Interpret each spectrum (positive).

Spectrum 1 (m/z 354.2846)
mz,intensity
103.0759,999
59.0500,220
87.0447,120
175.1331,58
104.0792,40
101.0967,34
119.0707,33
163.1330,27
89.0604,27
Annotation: Likely formula C17H36O6 ([M+NH4]+, ion C17H40NO6+). RT = 231 s.
Fragment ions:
59.0500 = C3H7O+
87.0447 = C4H7O2+
103.0759 = C5H11O2+
175.1331 = C9H19O3+
Ranked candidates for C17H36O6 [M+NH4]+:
CCCCOCCOCCOCOCCOCCOCCCC: 42%
other: 58%

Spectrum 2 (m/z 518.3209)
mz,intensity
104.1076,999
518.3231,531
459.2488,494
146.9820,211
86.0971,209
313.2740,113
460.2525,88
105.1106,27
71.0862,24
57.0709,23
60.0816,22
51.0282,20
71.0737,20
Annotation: C24H50NO7P, seen as [M+Na]+: LPC 16:0. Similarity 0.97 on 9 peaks. RT = 231 s.
Fragment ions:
57.0709 = C4H9+
60.0816 = C3H10N+
71.0862 = C5H11+
86.0971 = C5H12N+
104.1076 = C5H14NO+
146.9820 = C2H5NaO4P+
313.2740 = C19H37O3+
459.2488 = C21H41NaO7P+ loss of C3H9N
518.3231 = C24H50NNaO7P+ (precursor)

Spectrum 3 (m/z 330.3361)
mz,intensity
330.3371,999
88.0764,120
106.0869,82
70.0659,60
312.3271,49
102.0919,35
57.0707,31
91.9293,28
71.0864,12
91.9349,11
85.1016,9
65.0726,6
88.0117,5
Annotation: Composition C20H44NO2+; not identified further. RT = 233 s.
Fragment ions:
57.0707 = C4H9+
71.0864 = C5H11+
85.1016 = C6H13+
312.3271 = C20H42NO+ loss of H2O
330.3371 = C20H44NO2+ (precursor)

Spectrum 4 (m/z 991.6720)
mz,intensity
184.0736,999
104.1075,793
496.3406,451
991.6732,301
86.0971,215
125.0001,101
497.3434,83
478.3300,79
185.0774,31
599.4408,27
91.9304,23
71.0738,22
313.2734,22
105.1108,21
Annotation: Composition C48H101N2O14P2+; not identified further. RT = 234 s.
Fragment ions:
86.0971 = C5H12N+
104.1075 = C5H14NO+
184.0736 = C5H15NO4P+
991.6732 = C48H101N2O14P2+ (precursor)

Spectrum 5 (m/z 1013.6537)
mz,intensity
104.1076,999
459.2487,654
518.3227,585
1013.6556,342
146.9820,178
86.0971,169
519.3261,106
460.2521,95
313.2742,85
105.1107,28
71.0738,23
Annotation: Composition C48H100N2NaO14P2+; not identified further. RT = 234 s.
Fragment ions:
86.0971 = C5H12N+
104.1076 = C5H14NO+
1013.6556 = C48H100N2NaO14P2+ (precursor)

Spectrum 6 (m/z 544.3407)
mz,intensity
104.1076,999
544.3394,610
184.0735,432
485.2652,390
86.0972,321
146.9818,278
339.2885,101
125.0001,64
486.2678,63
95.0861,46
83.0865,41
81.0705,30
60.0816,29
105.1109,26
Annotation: Tentative: LPC 18:1 (C26H52NO7P, [M+Na]+). The chain is known only by its carbons and double bonds. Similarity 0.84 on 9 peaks. RT = 235 s.
Fragment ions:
81.0705 = C6H9+
83.0865 = C6H11+
86.0972 = C5H12N+
95.0861 = C7H11+
104.1076 = C5H14NO+
146.9818 = C2H5NaO4P+
544.3394 = C26H52NNaO7P+ (precursor)

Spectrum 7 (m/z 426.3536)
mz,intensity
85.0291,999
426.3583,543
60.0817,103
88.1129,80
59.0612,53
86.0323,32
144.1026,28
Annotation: Composition C25H48NO4+; not identified further. Class: Fatty Acyls. RT = 235 s.
Fragment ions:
60.0817 = C3H10N+
85.0291 = C4H5O2+
88.1129 = C5H14N+
426.3583 = C25H48NO4+ (precursor)

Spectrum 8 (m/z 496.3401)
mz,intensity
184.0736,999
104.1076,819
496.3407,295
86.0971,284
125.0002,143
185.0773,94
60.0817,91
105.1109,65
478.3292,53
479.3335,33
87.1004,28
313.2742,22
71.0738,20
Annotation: Level 3: LPC 16:0 | C24H50NO7P | [M+H]+. The spectrum gives chain length, not branching or attachment site. RT = 236 s.
Fragment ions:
60.0817 = C3H10N+
86.0971 = C5H12N+
104.1076 = C5H14NO+
125.0002 = C2H6O4P+
184.0736 = C5H15NO4P+
478.3292 = C24H49NO6P+ loss of H2O
496.3407 = C24H51NO7P+ (precursor)

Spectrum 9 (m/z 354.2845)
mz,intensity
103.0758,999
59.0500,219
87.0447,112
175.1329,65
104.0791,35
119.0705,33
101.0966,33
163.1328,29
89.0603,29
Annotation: Likely formula C17H36O6 ([M+NH4]+, ion C17H40NO6+). Class: Organooxygen compounds. RT = 239 s.
Fragment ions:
59.0500 = C3H7O+
87.0447 = C4H7O2+
103.0758 = C5H11O2+
175.1329 = C9H19O3+
Ranked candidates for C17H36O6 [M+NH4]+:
CCCCOCCOCCOCOCCOCCOCCCC: 42%
other: 58%

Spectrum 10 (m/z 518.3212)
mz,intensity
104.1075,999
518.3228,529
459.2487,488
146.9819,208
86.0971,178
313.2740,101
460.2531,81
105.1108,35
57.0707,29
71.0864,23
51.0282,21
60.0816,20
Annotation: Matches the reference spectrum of LPC 16:0: C24H50NO7P, ion [M+Na]+. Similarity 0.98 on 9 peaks. RT = 241 s.
Fragment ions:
57.0707 = C4H9+
60.0816 = C3H10N+
71.0864 = C5H11+
86.0971 = C5H12N+
104.1075 = C5H14NO+
146.9819 = C2H5NaO4P+
313.2740 = C19H37O3+
459.2487 = C21H41NaO7P+ loss of C3H9N
518.3228 = C24H50NNaO7P+ (precursor)

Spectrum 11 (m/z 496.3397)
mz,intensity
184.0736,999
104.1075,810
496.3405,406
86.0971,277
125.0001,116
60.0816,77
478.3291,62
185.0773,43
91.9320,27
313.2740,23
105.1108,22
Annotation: Lipid: LPC 16:0 (C24H50NO7P, [M+H]+). Branching and the place of the chain on the backbone are not determined. RT = 245 s.
Fragment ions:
60.0816 = C3H10N+
86.0971 = C5H12N+
104.1075 = C5H14NO+
125.0001 = C2H6O4P+
184.0736 = C5H15NO4P+
478.3291 = C24H49NO6P+ loss of H2O
496.3405 = C24H51NO7P+ (precursor)

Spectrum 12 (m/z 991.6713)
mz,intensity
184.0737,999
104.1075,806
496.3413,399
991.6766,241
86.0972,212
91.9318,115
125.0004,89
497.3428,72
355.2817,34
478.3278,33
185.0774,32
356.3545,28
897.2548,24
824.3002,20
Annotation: Composition C48H101N2O14P2+; not identified further. RT = 246 s.
Fragment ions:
86.0972 = C5H12N+
104.1075 = C5H14NO+
125.0004 = C2H6O4P+
184.0737 = C5H15NO4P+
991.6766 = C48H101N2O14P2+ (precursor)

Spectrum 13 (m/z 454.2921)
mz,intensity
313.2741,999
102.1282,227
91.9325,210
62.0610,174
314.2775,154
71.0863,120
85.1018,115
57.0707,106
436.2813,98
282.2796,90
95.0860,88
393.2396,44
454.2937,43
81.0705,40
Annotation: Level 3: LPE 16:0 | C21H44NO7P | [M+H]+. Branching and the place of the chain on the backbone are not determined. RT = 246 s.
Fragment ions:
57.0707 = C4H9+
62.0610 = C2H8NO+
71.0863 = C5H11+
81.0705 = C6H9+
85.1018 = C6H13+
95.0860 = C7H11+
102.1282 = C6H16N+
282.2796 = C18H36NO+
313.2741 = C19H37O3+
393.2396 = C19H38O6P+ loss of C2H7NO
436.2813 = C21H43NO6P+ loss of H2O
454.2937 = C21H45NO7P+ (precursor)

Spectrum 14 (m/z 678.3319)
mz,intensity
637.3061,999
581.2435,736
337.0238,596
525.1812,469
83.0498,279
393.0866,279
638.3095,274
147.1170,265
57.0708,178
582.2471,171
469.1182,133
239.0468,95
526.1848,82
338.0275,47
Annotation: No annotation. RT = 247 s

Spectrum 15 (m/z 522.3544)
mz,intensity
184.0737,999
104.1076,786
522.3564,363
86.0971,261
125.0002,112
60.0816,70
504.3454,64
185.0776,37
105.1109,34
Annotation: [M+H]+ of LPC 18:1, C26H52NO7P (rule-based lipid annotation). Double-bond position and branching are not determined. RT = 248 s.
Fragment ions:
60.0816 = C3H10N+
86.0971 = C5H12N+
104.1076 = C5H14NO+
125.0002 = C2H6O4P+
184.0737 = C5H15NO4P+
504.3454 = C26H51NO6P+ loss of H2O
522.3564 = C26H53NO7P+ (precursor)

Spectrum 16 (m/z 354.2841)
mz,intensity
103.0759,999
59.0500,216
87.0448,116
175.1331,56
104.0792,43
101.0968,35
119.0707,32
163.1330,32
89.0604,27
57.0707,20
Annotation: Likely formula C17H36O6 ([M+NH4]+, ion C17H40NO6+). RT = 248 s.
Fragment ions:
59.0500 = C3H7O+
87.0448 = C4H7O2+
103.0759 = C5H11O2+
175.1331 = C9H19O3+
Ranked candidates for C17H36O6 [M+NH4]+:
CCCCOCCOCCOCOCCOCCOCCCC: 42%
other: 58%

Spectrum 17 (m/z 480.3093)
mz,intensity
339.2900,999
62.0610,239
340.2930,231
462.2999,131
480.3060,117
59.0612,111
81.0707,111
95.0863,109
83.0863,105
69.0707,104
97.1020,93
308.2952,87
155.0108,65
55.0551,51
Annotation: LPE 18:1, C23H46NO7P, [M+H]+; lysophosphatidylethanolamine by its class-specific fragments. The chain is known only by its carbons and double bonds. RT = 248 s.
Fragment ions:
55.0551 = C4H7+
62.0610 = C2H8NO+
69.0707 = C5H9+
81.0707 = C6H9+
83.0863 = C6H11+
95.0863 = C7H11+
97.1020 = C7H13+
155.0108 = C3H8O5P+
308.2952 = C20H38NO+
339.2900 = C21H39O3+
462.2999 = C23H45NO6P+ loss of H2O
480.3060 = C23H47NO7P+ (precursor)

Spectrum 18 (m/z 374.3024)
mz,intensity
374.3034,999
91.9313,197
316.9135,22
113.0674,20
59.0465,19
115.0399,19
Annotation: Unknown. RT = 249 s

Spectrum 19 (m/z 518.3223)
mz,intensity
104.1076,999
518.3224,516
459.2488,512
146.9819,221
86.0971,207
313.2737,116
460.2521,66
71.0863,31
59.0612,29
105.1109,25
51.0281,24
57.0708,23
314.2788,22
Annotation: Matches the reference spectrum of LPC 16:0: C24H50NO7P, ion [M+Na]+. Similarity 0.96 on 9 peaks. RT = 249 s.
Fragment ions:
57.0708 = C4H9+
71.0863 = C5H11+
86.0971 = C5H12N+
104.1076 = C5H14NO+
146.9819 = C2H5NaO4P+
313.2737 = C19H37O3+
459.2488 = C21H41NaO7P+ loss of C3H9N
518.3224 = C24H50NNaO7P+ (precursor)

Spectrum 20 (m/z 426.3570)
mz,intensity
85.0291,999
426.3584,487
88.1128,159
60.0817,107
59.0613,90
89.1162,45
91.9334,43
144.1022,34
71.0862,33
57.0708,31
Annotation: acylcarnitine; CAR 18:1; C25H47NO4; [M+H]+. The chain is known only by its carbons and double bonds. RT = 253 s.
Fragment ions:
60.0817 = C3H10N+
85.0291 = C4H5O2+
88.1128 = C5H14N+
426.3584 = C25H48NO4+ (precursor)

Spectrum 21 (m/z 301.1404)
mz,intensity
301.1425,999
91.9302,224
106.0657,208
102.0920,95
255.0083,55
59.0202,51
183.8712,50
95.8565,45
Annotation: No confident match or formula. RT = 253 s

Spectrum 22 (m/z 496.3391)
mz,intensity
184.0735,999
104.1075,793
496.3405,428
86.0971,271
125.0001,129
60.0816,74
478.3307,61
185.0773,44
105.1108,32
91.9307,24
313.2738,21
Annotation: Lipid: LPC 16:0 (C24H50NO7P, [M+H]+). RT = 253 s.
Fragment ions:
60.0816 = C3H10N+
86.0971 = C5H12N+
104.1075 = C5H14NO+
125.0001 = C2H6O4P+
184.0735 = C5H15NO4P+
478.3307 = C24H49NO6P+ loss of H2O
496.3405 = C24H51NO7P+ (precursor)

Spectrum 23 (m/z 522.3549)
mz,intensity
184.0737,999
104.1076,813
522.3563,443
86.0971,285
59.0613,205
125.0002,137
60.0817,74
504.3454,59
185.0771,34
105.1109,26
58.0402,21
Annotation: [M+H]+ of LPC 18:1, C26H52NO7P (rule-based lipid annotation). Double-bond position and branching are not determined. RT = 258 s.
Fragment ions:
60.0817 = C3H10N+
86.0971 = C5H12N+
104.1076 = C5H14NO+
125.0002 = C2H6O4P+
184.0737 = C5H15NO4P+
504.3454 = C26H51NO6P+ loss of H2O
522.3563 = C26H53NO7P+ (precursor)

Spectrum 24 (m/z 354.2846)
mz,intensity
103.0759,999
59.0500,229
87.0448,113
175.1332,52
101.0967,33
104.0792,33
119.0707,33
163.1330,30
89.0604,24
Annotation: Likely formula C17H36O6 ([M+NH4]+, ion C17H40NO6+). Class: Organooxygen compounds. RT = 258 s.
Fragment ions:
59.0500 = C3H7O+
87.0448 = C4H7O2+
103.0759 = C5H11O2+
175.1332 = C9H19O3+
Ranked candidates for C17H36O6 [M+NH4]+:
CCCCOCCOCCOCOCCOCCOCCCC: 42%
other: 58%

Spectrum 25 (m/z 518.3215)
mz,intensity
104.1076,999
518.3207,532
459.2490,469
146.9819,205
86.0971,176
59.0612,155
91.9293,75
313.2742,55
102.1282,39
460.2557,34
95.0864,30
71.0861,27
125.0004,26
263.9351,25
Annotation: C24H50NO7P, seen as [M+Na]+: LPC 16:0. The spectrum gives chain length, not branching or attachment site. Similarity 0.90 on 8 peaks. RT = 259 s.
Fragment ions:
71.0861 = C5H11+
86.0971 = C5H12N+
95.0864 = C7H11+
104.1076 = C5H14NO+
146.9819 = C2H5NaO4P+
313.2742 = C19H37O3+
459.2490 = C21H41NaO7P+ loss of C3H9N
518.3207 = C24H50NNaO7P+ (precursor)

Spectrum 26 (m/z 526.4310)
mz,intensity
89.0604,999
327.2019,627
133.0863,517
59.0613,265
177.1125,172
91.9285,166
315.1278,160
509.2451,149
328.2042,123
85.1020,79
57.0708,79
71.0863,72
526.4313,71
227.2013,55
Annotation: Likely formula C27H56O8 ([M+NH4]+, ion C27H60NO8+). RT = 260 s.
Fragment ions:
57.0708 = C4H9+
71.0863 = C5H11+
85.1020 = C6H13+
227.2013 = C14H27O2+
327.2019 = C14H31O8+
526.4313 = C27H60NO8+ (precursor)
Ranked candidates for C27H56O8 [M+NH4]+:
CCCCCCCCCCCCCOCCOCCOCCOCCOCCOCCOCCO: 14%
CCCCCCCCCCCC(C)OCCOCCOCCOCCOCCOCCOCCO (in silico): 5%
other: 81%

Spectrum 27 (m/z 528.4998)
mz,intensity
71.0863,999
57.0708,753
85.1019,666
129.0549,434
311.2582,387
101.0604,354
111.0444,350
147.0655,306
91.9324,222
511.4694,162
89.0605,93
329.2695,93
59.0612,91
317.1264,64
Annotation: Likely formula C32H62O4 ([M+NH4]+, ion C32H66NO4+). RT = 262 s.
Fragment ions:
57.0708 = C4H9+
71.0863 = C5H11+
85.1019 = C6H13+
101.0604 = C5H9O2+
111.0444 = C6H7O2+
129.0549 = C6H9O3+
147.0655 = C6H11O4+
329.2695 = C19H37O4+
Ranked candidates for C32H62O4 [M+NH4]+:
bis(11-methyldodecyl) hexanedioate, CC(C)CCCCCCCCCCOC(=O)CCCCC(=O)OCCCCCCCCCCC(C)C: 23%
ditridecyl hexanedioate, CCCCCCCCCCCCCOC(=O)CCCCC(=O)OCCCCCCCCCCCCC: 6%
bis(3-butylnonyl) hexanedioate, CCCCCCC(CCCC)CCOC(=O)CCCCC(=O)OCCC(CCCC)CCCCCC: 5%
other: 66%

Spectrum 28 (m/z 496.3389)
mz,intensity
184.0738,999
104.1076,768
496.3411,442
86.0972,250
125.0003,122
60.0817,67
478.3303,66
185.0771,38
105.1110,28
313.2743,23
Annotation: Fragments are those of a lysophosphatidylcholine. Mass fits LPC 16:0, C24H50NO7P, as [M+H]+. RT = 263 s.
Fragment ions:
60.0817 = C3H10N+
86.0972 = C5H12N+
104.1076 = C5H14NO+
125.0003 = C2H6O4P+
184.0738 = C5H15NO4P+
478.3303 = C24H49NO6P+ loss of H2O
496.3411 = C24H51NO7P+ (precursor)

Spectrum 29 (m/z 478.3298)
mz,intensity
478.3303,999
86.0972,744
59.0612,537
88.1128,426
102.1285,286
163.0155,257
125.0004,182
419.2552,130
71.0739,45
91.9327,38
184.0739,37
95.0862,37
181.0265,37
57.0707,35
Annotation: Lipid LPC 16:0 (C24H50NO7P, [M+H-H2O]+); chains and positions are not fixed. RT = 264 s.
Fragment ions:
57.0707 = C4H9+
86.0972 = C5H12N+
88.1128 = C5H14N+
95.0862 = C7H11+
102.1285 = C6H16N+
125.0004 = C2H6O4P+
163.0155 = C5H8O4P+
181.0265 = C5H10O5P+
184.0739 = C5H15NO4P+
419.2552 = C21H40O6P+ loss of C3H9N
478.3303 = C24H49NO6P+ (precursor)

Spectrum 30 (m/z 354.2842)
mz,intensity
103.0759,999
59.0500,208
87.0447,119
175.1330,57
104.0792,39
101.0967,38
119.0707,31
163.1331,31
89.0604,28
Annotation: Likely formula C17H36O6 ([M+NH4]+, ion C17H40NO6+). Class: Organooxygen compounds. RT = 266 s.
Fragment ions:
59.0500 = C3H7O+
87.0447 = C4H7O2+
103.0759 = C5H11O2+
175.1330 = C9H19O3+
Ranked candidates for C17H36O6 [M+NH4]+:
CCCCOCCOCCOCOCCOCCOCCCC: 42%
other: 58%

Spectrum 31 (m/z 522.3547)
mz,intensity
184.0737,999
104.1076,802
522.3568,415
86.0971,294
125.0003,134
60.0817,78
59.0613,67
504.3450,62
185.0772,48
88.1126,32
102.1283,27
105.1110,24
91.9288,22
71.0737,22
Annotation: [M+H]+ of LPC 18:1, C26H52NO7P (rule-based lipid annotation). The chain is known only by its carbons and double bonds. RT = 266 s.
Fragment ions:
60.0817 = C3H10N+
86.0971 = C5H12N+
104.1076 = C5H14NO+
125.0003 = C2H6O4P+
184.0737 = C5H15NO4P+
504.3450 = C26H51NO6P+ loss of H2O
522.3568 = C26H53NO7P+ (precursor)

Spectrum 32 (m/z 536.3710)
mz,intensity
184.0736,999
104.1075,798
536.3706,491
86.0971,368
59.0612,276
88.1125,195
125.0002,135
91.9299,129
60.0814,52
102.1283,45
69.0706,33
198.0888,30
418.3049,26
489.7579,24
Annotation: [M+H]+ of LPC 19:1, C27H54NO7P (rule-based lipid annotation). The chain is known only by its carbons and double bonds. RT = 269 s.
Fragment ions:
60.0814 = C3H10N+
86.0971 = C5H12N+
88.1125 = C5H14N+
102.1283 = C6H16N+
104.1075 = C5H14NO+
125.0002 = C2H6O4P+
184.0736 = C5H15NO4P+
536.3706 = C27H55NO7P+ (precursor)

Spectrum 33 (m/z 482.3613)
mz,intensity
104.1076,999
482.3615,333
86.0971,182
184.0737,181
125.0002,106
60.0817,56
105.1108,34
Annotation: [M+H]+ of LPC O-16:0, C24H52NO6P; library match, given at the level the spectrum supports. RT = 269 s.
Fragment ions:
60.0817 = C3H10N+
86.0971 = C5H12N+
104.1076 = C5H14NO+
125.0002 = C2H6O4P+
184.0737 = C5H15NO4P+
482.3615 = C24H53NO6P+ (precursor)

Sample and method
Species: Homo sapiens
Instrument: Q-Exactive
Preparation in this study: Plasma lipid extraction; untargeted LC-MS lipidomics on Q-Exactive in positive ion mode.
Method: positive mode LC-MS, Q-Exactive
Clinical group: normal control
Material: plasma
Dataset: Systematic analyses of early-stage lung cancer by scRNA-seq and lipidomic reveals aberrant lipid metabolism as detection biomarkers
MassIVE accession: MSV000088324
